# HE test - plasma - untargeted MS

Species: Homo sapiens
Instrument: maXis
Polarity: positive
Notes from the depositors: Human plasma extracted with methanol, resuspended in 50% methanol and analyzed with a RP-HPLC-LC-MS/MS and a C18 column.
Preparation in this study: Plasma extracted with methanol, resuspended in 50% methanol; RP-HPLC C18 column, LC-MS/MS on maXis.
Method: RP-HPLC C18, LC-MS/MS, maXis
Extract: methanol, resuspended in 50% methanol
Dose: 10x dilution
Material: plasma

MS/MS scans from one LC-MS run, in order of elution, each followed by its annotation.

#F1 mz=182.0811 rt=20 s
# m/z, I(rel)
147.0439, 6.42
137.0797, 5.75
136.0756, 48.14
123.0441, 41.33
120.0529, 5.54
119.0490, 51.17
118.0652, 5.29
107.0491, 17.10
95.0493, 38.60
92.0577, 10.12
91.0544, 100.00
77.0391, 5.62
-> [M+H]+, C9H11NO3, NC(Cc1ccc(O)cc1)C(=O)O, Tyrosine [level 2]. Class: Carboxylic acids and derivatives.
Peak formulas, by exact mass: 77.0391 = C6H5+ phenyl; 91.0544 = C7H7+ benzyl/tropylium; 95.0493 = C6H7O+ (loss of C3H5NO2); 107.0491 = C7H7O+ hydroxybenzyl; 118.0652 = C8H8N+ (loss of CH2O2 + H2O); 119.0490 = C8H7O+ (loss of CH5NO2); 136.0756 = C8H10NO+ tyrosine immonium; 147.0439 = C9H7O2+ (loss of H2O + NH3)

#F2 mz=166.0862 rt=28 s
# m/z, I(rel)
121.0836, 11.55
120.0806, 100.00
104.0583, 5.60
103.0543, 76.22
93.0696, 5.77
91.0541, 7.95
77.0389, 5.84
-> [M+H]+, C9H11NO2, NC(Cc1ccccc1)C(=O)O, Phenylalanine [level 2].
Peak formulas, by exact mass: 91.0541 = C7H7+ benzyl/tropylium; 93.0696 = C7H9+ (loss of C2H3NO2); 103.0543 = C8H7+ (loss of CH5NO2); 120.0806 = C8H10N+ phenylalanine immonium

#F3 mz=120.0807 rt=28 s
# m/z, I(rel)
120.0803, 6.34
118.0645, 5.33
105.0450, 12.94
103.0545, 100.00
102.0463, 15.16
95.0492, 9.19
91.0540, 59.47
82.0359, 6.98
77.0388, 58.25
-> Ion formula C8H10N+; adduct and structure open.
Peak formulas, by exact mass: 77.0388 = C6H5+ (loss of C2H5N); 91.0540 = C7H7+ (loss of CH3N); 102.0463 = C8H6+•; 103.0545 = C8H7+ (loss of NH3); 120.0803 = C8H10N+ (precursor)

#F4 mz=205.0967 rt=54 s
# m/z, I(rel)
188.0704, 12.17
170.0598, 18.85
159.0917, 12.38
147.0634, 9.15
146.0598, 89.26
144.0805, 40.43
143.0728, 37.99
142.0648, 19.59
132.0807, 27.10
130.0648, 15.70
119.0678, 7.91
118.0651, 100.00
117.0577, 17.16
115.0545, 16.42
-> [M+H]+, C11H12N2O2, c1ccc2[nH]cc(CC(N)C(=O)O)c2c1, Tryptophan [level 2]. Class: Organoheterocyclic compounds / Indoles and derivatives.
Peak formulas, by exact mass: 115.0545 = C9H7+ (loss of C2H6N2O2); 117.0577 = C8H7N+•; 118.0651 = C8H8N+ (loss of C3H5NO2); 130.0648 = C9H8N+ indolylmethyl (quinolinium); 132.0807 = C9H10N+ (loss of C2H3NO2); 142.0648 = C10H8N+ (loss of CH5NO2); 143.0728 = C10H9N+•; 144.0805 = C10H10N+ (loss of CH3NO2); 146.0598 = C9H8NO+ (loss of C2H5NO); 159.0917 = C10H11N2+ tryptophan immonium; 170.0598 = C11H8NO+ (loss of H2O + NH3); 188.0704 = C11H10NO2+ (loss of NH3)

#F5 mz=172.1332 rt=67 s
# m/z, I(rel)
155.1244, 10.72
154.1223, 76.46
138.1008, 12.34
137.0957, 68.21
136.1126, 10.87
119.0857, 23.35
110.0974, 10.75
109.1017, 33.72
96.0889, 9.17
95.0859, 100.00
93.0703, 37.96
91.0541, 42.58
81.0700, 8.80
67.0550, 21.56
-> gabapentin, C9H17NO2, [M+H]+, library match (level 2). SMILES NCC1(CC(=O)O)CCCCC1. Belongs to Carboxylic acids and derivatives.
Peak formulas, by exact mass: 67.0550 = C5H7+; 81.0700 = C6H9+ (loss of C3H9NO2); 91.0541 = C7H7+ (loss of C2H11NO2); 93.0703 = C7H9+ (loss of C2H9NO2); 95.0859 = C7H11+ (loss of C2H7NO2); 109.1017 = C8H13+ (loss of CH5NO2); 119.0857 = C9H11+ (loss of 2 H2O + NH3); 136.1126 = C9H14N+ (loss of 2 H2O); 154.1223 = C9H16NO+ (loss of H2O)

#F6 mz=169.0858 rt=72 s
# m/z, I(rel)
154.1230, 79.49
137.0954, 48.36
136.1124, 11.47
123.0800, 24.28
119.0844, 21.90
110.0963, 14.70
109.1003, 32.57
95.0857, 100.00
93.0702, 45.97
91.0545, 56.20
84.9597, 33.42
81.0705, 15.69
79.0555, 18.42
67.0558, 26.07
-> Ion formula C9H13O3+; adduct and structure open.
Peak formulas, by exact mass: 81.0705 = C6H9+ (loss of C3H4O3); 91.0545 = C7H7+ (loss of C2H6O3); 93.0702 = C7H9+ (loss of C2H4O3); 95.0857 = C7H11+ (loss of C2H2O3)

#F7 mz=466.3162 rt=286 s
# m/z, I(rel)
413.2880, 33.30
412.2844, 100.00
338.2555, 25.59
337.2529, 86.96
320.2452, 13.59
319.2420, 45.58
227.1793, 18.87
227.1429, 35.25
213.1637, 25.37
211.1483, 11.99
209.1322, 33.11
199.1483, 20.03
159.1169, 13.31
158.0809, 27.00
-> [M+H]+, C26H43NO6, CC(CCC(=O)NCC(=O)O)C1CCC2C3C(O)CC4CC(O)CCC4(C)C3CC(O)C12C, glycocholic acid [level 2]. Compound class: Lipids and lipid-like molecules / Steroids and steroid derivatives.
Peak formulas, by exact mass: 158.0809 = C7H12NO3+; 159.1169 = C12H15+; 199.1483 = C15H19+; 209.1322 = C16H17+; 211.1483 = C16H19+; 213.1637 = C16H21+; 227.1429 = C16H19O+; 227.1793 = C17H23+; 319.2420 = C24H31+; 337.2529 = C24H33O+; 412.2844 = C26H38NO3+ (loss of 3 H2O)

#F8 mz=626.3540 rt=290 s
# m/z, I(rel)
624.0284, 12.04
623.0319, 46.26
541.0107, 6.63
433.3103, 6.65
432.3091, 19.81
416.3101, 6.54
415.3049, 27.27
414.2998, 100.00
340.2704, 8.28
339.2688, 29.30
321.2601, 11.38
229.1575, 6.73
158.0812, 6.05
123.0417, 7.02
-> C32H52NO11+; most likely C32H51NO11 as [M+H]+. No structure assigned. Class: Steroids and steroid derivatives.
Candidates for C32H51NO11 [M+H]+, with the chance of each: Glycochenodeoxycholic acid 3-glucuronide, CC(CCC(=O)NCC(=O)O)C1CCC2C3C(O)CC4CC(OC5OC(C(=O)O)C(O)C(O)C5O)CCC4(C)C3CCC12C: 23%; CC(CCC(=O)NCC(=O)O)C1CCC2C3CCC4CC(OC5OC(C(=O)O)C(O)C(O)C5O)CCC4(C)C3CC(O)C12C (in silico): 8%; not listed: 69%
Peak formulas, by exact mass: 158.0812 = C7H12NO3+; 339.2688 = C24H35O+; 414.2998 = C26H40NO3+

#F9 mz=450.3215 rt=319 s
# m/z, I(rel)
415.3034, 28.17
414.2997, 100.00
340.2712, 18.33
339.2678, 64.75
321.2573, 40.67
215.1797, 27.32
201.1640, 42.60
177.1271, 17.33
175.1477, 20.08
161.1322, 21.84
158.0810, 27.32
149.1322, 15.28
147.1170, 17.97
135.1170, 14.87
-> [M+H]+, C26H43NO5, CC(CCC(=O)NCC(=O)O)C1CCC2C3C(O)CC4CC(O)CCC4(C)C3CCC12C, Glycoursodeoxycholic acid [level 2] Could also be glycodeoxycholic acid (CC(CCC(=O)NCC(=O)O)C1CCC2C3CCC4CC(O)CCC4(C)C3CC(O)C12C). Class: Lipids and lipid-like molecules / Steroids and steroid derivatives.
Peak formulas, by exact mass: 135.1170 = C10H15+; 147.1170 = C11H15+; 149.1322 = C11H17+; 158.0810 = C7H12NO3+; 161.1322 = C12H17+; 175.1477 = C13H19+; 177.1271 = C12H17O+; 201.1640 = C15H21+; 215.1797 = C16H23+; 321.2573 = C24H33+; 339.2678 = C24H35O+; 414.2997 = C26H40NO3+ (loss of 2 H2O)

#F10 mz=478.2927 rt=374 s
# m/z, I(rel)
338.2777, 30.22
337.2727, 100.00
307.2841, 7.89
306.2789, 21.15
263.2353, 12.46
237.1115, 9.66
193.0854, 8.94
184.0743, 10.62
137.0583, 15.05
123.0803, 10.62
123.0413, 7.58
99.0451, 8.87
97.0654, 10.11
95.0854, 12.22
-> Ion formula C23H45NO7P+; adduct and structure open. Class: Glycerophospholipids.
Peak formulas, by exact mass: 95.0854 = C7H11+; 97.0654 = C6H9O+; 306.2789 = C20H36NO+; 337.2727 = C21H37O3+

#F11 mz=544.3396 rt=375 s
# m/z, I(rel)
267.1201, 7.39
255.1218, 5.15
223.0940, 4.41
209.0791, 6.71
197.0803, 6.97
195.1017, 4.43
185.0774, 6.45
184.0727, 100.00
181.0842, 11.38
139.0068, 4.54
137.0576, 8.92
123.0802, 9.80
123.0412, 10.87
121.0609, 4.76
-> lysophosphatidylcholine; LPC 20:4; C28H50NO7P; [M+H]+.
Peak formulas, by exact mass: 184.0727 = C5H15NO4P+

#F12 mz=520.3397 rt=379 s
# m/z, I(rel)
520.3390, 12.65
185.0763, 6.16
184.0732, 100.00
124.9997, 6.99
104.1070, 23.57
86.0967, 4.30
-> [M+H]+ of LPC 18:2, C26H50NO7P (rule-based lipid annotation).
Peak formulas, by exact mass: 86.0967 = C5H12N+; 104.1070 = C5H14NO+; 124.9997 = C2H6O4P+; 184.0732 = C5H15NO4P+; 520.3390 = C26H51NO7P+ (precursor)
